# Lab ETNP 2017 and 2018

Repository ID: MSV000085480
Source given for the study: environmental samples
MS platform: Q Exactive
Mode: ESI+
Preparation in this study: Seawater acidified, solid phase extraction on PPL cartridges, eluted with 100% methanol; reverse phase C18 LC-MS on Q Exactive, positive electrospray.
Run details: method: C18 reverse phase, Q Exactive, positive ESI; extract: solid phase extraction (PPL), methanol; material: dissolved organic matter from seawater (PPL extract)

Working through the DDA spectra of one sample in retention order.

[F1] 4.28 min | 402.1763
105.0698,382 <C8H9+>
215.1073,333 <C14H15O2+>
261.1116,482 <C15H17O4+>
271.0968,339 <C16H15O4+>
289.1069,459 <C16H17O5+>
303.1227,370 <C17H19O5+ (loss of CH9NO4)>
307.1172,421 <C16H19O6+ (loss of C2H9NO3)>
321.1338,630 <C17H21O6+ (loss of CH7NO3)>
349.1285,708 <C18H21O7+ (loss of 2 H2O + NH3)>
367.0951,347
367.1407,999 <C18H23O8+ (loss of H2O + NH3)>
384.1939,649
385.1536,383
402.1778,418 <C18H28NO9+ (precursor)>
Likely formula C18H24O9 ([M+NH4]+, ion C18H28NO9+).

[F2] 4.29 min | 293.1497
124.0759,131 <C7H10NO+>
138.0547,97 <C7H8NO2+>
138.0911,90 <C8H12NO+>
152.0705,140 <C8H10NO2+>
187.1110,92 <C13H15O+>
215.1051,91
220.1337,109 <C13H18NO2+ (loss of C2H3NO2)>
248.1288,110 <C14H18NO3+ (loss of CH3NO)>
261.0898,143
261.1233,215 <C14H17N2O3+ (loss of CH4O)>
264.1231,112 <C14H18NO4+ (loss of CH3N)>
275.1384,314 <C15H19N2O3+ (loss of H2O)>
276.1468,149 <C15H20N2O3+•>
293.1498,999 <C15H21N2O4+ (precursor)>
Ion formula C15H21N2O4+; adduct and structure open.
Candidates for C15H20N2O4 [M+H]+, with the chance of each: Bripiodionen, CC(C)C1OC(=C2C(=O)C(CC(N)=O)N=C2O)C=CC1C: 0.19; something else: 0.81

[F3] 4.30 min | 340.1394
166.1226,684 <C10H16NO+>
206.0811,400 <C11H12NO3+>
208.1187,420 <C8H18NO5+>
248.0921,762 <C13H14NO4+ (loss of C3H8O3)>
250.1291,287
262.1082,342 <C14H16NO4+ (loss of C2H6O3)>
266.1023,999 <C13H16NO5+ (loss of C3H6O2)>
280.1139,311
290.1027,345 <C15H16NO5+ (loss of CH6O2)>
294.1702,262
308.1135,771 <C15H18NO6+ (loss of CH4O)>
322.1295,616 <C16H20NO6+ (loss of H2O)>
322.1663,358
340.1372,318 <C16H22NO7+ (precursor)>
Ion formula C16H22NO7+; adduct and structure open.

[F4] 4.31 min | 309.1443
161.0965,132 <C11H13O+>
180.1017,179 <C10H14NO2+>
203.1063,168 <C13H15O2+>
220.1331,343 <C13H18NO2+ (loss of C2H3NO3)>
264.1222,164 <C14H18NO4+ (loss of CH3NO)>
265.1550,299 <C14H21N2O3+ (loss of CO2)>
277.1190,720 <C14H17N2O4+ (loss of CH4O)>
277.1543,134
291.1318,256
291.1690,157
292.1186,276 <C15H18NO5+ (loss of NH3)>
292.1551,131
295.1290,177 <C14H19N2O5+ (loss of CH2)>
309.1448,999 <C15H21N2O5+ (precursor)>
Ion formula C15H21N2O5+; adduct and structure open.

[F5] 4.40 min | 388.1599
219.1018,306 <C13H15O3+>
247.0959,384 <C14H15O4+>
261.1126,337 <C15H17O4+>
275.0919,406 <C15H15O5+>
289.1071,290 <C16H17O5+ (loss of CH9NO4)>
293.1018,524 <C15H17O6+ (loss of C2H9NO3)>
307.1174,605 <C16H19O6+ (loss of CH7NO3)>
321.0975,311 <C16H17O7+ (loss of CH9NO2)>
325.1283,513 <C16H21O7+ (loss of CH5NO2)>
335.1125,514 <C17H19O7+ (loss of 2 H2O + NH3)>
335.1493,403
353.1230,999 <C17H21O8+ (loss of H2O + NH3)>
353.1600,394
371.1301,351
Likely formula C17H22O9 ([M+NH4]+, ion C17H26NO9+). Likely class: Prenol lipids.
